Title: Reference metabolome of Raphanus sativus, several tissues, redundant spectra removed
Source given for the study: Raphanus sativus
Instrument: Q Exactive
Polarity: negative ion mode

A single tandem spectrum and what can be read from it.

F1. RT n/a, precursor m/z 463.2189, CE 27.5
59.014 (0.085)[C2H3O2-] 71.014 (0.051)[C3H3O2-] 101.024 (0.050)[C4H5O3-] 199.134 (0.329)[C11H19O3-] 209.118 (0.077)[C12H17O3-] 227.129 (1.000)[C12H19O4-] 228.132 (0.069) 253.093 (0.147)[C9H17O8-] 463.216 (0.196)[precursor]
ID: Ion formula probably C21H35O11-.
